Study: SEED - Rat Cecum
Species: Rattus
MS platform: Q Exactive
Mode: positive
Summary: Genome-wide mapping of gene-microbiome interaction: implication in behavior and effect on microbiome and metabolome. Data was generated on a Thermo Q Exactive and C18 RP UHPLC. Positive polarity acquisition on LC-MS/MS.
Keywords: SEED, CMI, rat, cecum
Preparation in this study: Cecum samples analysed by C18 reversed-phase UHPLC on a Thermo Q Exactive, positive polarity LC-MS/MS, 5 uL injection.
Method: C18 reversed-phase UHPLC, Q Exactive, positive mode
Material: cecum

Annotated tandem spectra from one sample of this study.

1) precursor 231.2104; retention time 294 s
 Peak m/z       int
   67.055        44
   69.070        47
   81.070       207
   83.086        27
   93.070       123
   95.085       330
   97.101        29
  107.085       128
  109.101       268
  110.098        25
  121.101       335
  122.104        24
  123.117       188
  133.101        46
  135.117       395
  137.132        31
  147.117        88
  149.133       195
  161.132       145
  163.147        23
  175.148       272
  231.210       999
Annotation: The ion is C17H27+. Confidence 1.00.
Peak formulas, by exact mass: 231.210 C17H27+ precursor; 175.148 C13H19+; 163.147 C12H19+; 161.132 C12H17+; 149.133 C11H17+; 147.117 C11H15+; 137.132 C10H17+; 135.117 C10H15+; 133.101 C10H13+; 123.117 C9H15+; 121.101 C9H13+; 109.101 C8H13+; 107.085 C8H11+; 97.101 C7H13+; 95.085 C7H11+; 93.070 C7H9+; 83.086 C6H11+; 81.070 C6H9+; 69.070 C5H9+; 67.055 C5H7+

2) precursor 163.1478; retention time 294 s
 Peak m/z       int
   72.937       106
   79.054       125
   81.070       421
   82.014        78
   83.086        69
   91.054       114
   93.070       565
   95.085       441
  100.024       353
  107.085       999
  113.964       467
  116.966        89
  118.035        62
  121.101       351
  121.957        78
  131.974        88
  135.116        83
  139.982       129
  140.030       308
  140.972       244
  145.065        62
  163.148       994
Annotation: The ion is C12H19+. Confidence 0.99.
Peak formulas, by exact mass: 163.148 C12H19+ precursor; 135.116 C10H15+; 121.101 C9H13+; 107.085 C8H11+; 95.085 C7H11+; 93.070 C7H9+; 91.054 C7H7+; 83.086 C6H11+; 81.070 C6H9+; 79.054 C6H7+

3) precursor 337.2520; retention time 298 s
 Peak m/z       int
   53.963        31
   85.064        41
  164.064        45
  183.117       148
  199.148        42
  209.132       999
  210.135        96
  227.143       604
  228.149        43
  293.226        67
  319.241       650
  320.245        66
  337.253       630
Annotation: Best ion formula, uncertain: C24H33O+. Confidence 0.84.
Peak formulas, by exact mass: 337.253 C24H33O+ precursor; 319.241 C24H31+; 293.226 C22H29+; 227.143 C16H19O+; 209.132 C16H17+; 199.148 C15H19+; 183.117 C14H15+; 85.064 C5H9O+

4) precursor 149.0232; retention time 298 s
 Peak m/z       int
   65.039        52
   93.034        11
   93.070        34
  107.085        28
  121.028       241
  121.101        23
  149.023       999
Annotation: The ion is C8H5O3+. Confidence 1.00.
Peak formulas, by exact mass: 149.023 C8H5O3+ precursor; 121.028 C7H5O2+; 93.034 C6H5O+; 65.039 C5H5+

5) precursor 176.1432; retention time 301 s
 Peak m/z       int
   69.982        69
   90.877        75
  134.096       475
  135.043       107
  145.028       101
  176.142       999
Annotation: The ion is C12H18N+. Confidence 0.98.
Peak formulas, by exact mass: 176.142 C12H18N+ precursor; 134.096 C9H12N+

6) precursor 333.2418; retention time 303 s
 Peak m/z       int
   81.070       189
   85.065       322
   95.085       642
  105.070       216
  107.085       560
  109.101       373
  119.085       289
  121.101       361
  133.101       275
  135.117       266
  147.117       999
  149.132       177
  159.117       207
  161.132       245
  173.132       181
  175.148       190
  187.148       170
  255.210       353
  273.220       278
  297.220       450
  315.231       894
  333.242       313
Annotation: Likely formula C21H32O3 ([M+H]+, ion C21H33O3+). Confidence 0.87.
Chance of each structure for C21H32O3 [M+H]+: Alfaxalone, CC(=O)C1CCC2C3CCC4CC(O)CCC4(C)C3C(=O)CC12C 0.24; CC(=O)C1CCC2C3CCC4CCC(O)CC4(C)C3C(=O)CC12C 0.06; CC(=O)C1CCC2C3CCC4CCCC(O)C4(C)C3C(=O)CC12C 0.05; CC(=O)C1CCC2C3CCC4CC(O)C(=O)CC4(C)C3CCC12C 0.05; CC(=O)C1CCC2(C)C(CCC3C4CCC(=O)OC4(C)CCC32)C1 (in silico) 0.03; other 0.57
Peak formulas, by exact mass: 333.242 C21H33O3+ precursor; 315.231 C21H31O2+; 297.220 C21H29O+; 273.220 C19H29O+; 255.210 C19H27+; 187.148 C14H19+; 175.148 C13H19+; 173.132 C13H17+; 161.132 C12H17+; 159.117 C12H15+; 149.132 C11H17+; 147.117 C11H15+; 135.117 C10H15+; 133.101 C10H13+; 121.101 C9H13+; 119.085 C9H11+; 109.101 C8H13+; 107.085 C8H11+; 105.070 C8H9+; 95.085 C7H11+; 85.065 C5H9O+; 81.070 C6H9+

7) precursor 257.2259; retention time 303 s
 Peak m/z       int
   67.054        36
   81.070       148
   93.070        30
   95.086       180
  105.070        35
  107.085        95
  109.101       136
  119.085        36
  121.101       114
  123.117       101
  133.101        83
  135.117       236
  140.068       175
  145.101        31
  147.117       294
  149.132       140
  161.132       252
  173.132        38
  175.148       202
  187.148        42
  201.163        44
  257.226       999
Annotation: The ion is C19H29+. Confidence 1.00.
Chance of each structure: Androstane-3,17-diol, CC12CCC3C(CCC4CC(O)CCC43C)C1CCC2O as [M+H-2H2O]+ 0.14; CC12CCCC1C1CC=C3CC(O)CCC3(C)C1CC2 as [M+H-H2O]+ 0.09; CC12CCCC=C1CCC1C2CCC2(C)C(O)CCC12 as [M+H-H2O]+ 0.09; other 0.68
Peak formulas, by exact mass: 257.226 C19H29+ precursor; 201.163 C15H21+; 187.148 C14H19+; 175.148 C13H19+; 173.132 C13H17+; 161.132 C12H17+; 149.132 C11H17+; 147.117 C11H15+; 145.101 C11H13+; 135.117 C10H15+; 133.101 C10H13+; 123.117 C9H15+; 121.101 C9H13+; 119.085 C9H11+; 109.101 C8H13+; 107.085 C8H11+; 105.070 C8H9+; 95.086 C7H11+; 93.070 C7H9+; 81.070 C6H9+; 67.054 C5H7+

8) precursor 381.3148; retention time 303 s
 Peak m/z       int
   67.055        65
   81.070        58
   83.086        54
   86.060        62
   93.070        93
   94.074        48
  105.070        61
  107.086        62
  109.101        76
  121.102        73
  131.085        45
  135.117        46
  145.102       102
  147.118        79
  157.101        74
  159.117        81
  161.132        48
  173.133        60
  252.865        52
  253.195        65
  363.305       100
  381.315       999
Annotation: The ion is C27H41O+. Confidence 1.00.
Chance of each structure: Secalciferol, C=C1CCC(O)CC1=CC=C1CCCC2(C)C1CCC2C(C)CCC(O)C(C)(C)O as [M+H-2H2O]+ 0.26; C=C(C)CC=CC(C)C1CCC2C3=CC=C4CC(O)CCC4(C)C3CCC21C as [M+H]+ 0.22; CC(C=CC1CC1C)C1CCC2C3=CC=C4CC(O)CCC4(C)C3CCC21C as [M+H]+ 0.07; C=C1CCC(O)CC1=CC=C1CCCC2(C)C1CCC2C(C)CCCC(C)(O)CO as [M+H-2H2O]+ 0.05; other 0.40
Peak formulas, by exact mass: 381.315 C27H41O+ precursor; 363.305 C27H39+; 253.195 C19H25+; 161.132 C12H17+; 159.117 C12H15+; 157.101 C12H13+; 147.118 C11H15+; 145.102 C11H13+; 135.117 C10H15+; 131.085 C10H11+; 121.102 C9H13+; 109.101 C8H13+; 107.086 C8H11+; 105.070 C8H9+; 93.070 C7H9+; 83.086 C6H11+; 81.070 C6H9+; 67.055 C5H7+

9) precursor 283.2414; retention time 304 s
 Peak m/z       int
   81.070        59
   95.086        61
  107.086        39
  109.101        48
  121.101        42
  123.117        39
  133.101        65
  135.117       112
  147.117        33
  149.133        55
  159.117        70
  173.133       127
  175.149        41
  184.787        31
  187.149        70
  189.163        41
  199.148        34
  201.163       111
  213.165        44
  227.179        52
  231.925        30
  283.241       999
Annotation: The ion is C21H31+. Confidence 0.95.
Chance of each structure for C21H34O2 [M+H-2H2O]+: C=CC1CCC2C3C(O)CC4CC(O)CCC4(C)C3CCC12C 0.15; C=CC1CCC2C3CCC4CC(O)CCC4(C)C3CC(O)C12C 0.09; other 0.76
Peak formulas, by exact mass: 283.241 C21H31+ precursor; 227.179 C17H23+; 201.163 C15H21+; 199.148 C15H19+; 189.163 C14H21+; 173.133 C13H17+; 159.117 C12H15+; 147.117 C11H15+; 135.117 C10H15+; 133.101 C10H13+; 123.117 C9H15+; 121.101 C9H13+; 109.101 C8H13+; 107.086 C8H11+; 95.086 C7H11+; 81.070 C6H9+

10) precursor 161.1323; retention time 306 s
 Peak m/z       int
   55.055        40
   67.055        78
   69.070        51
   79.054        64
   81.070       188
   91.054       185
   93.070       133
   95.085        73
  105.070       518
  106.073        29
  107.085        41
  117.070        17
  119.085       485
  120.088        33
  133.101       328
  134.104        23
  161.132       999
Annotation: The ion is C12H17+. Confidence 0.99.
Peak formulas, by exact mass: 161.132 C12H17+ precursor; 133.101 C10H13+; 119.085 C9H11+; 107.085 C8H11+; 105.070 C8H9+; 95.085 C7H11+; 93.070 C7H9+; 91.054 C7H7+; 81.070 C6H9+; 79.054 C6H7+; 69.070 C5H9+; 67.055 C5H7+; 55.055 C4H7+

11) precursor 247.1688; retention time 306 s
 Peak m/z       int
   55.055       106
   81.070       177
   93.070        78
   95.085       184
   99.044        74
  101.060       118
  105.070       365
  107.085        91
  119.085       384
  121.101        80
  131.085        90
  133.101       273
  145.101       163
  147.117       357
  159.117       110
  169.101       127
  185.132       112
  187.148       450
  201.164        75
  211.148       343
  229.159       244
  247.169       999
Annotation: The ion is C16H23O2+. Confidence 1.00.
Peak formulas, by exact mass: 247.169 C16H23O2+ precursor; 229.159 C16H21O+; 211.148 C16H19+; 201.164 C15H21+; 187.148 C14H19+; 185.132 C14H17+; 169.101 C13H13+; 159.117 C12H15+; 147.117 C11H15+; 145.101 C11H13+; 133.101 C10H13+; 131.085 C10H11+; 121.101 C9H13+; 119.085 C9H11+; 107.085 C8H11+; 105.070 C8H9+; 101.060 C5H9O2+; 99.044 C5H7O2+; 95.085 C7H11+; 93.070 C7H9+; 81.070 C6H9+; 55.055 C4H7+

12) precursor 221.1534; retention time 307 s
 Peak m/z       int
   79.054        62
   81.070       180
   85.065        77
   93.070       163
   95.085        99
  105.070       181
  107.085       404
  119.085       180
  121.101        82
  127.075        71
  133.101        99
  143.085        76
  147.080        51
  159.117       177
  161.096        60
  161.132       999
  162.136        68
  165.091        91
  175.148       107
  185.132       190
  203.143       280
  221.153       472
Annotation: The ion is C14H21O2+. Confidence 1.00.
Peak formulas, by exact mass: 221.153 C14H21O2+ precursor; 203.143 C14H19O+; 185.132 C14H17+; 175.148 C13H19+; 165.091 C10H13O2+; 161.132 C12H17+; 161.096 C11H13O+; 159.117 C12H15+; 147.080 C10H11O+; 143.085 C11H11+; 133.101 C10H13+; 127.075 C7H11O2+; 121.101 C9H13+; 119.085 C9H11+; 107.085 C8H11+; 105.070 C8H9+; 95.085 C7H11+; 93.070 C7H9+; 85.065 C5H9O+; 81.070 C6H9+; 79.054 C6H7+
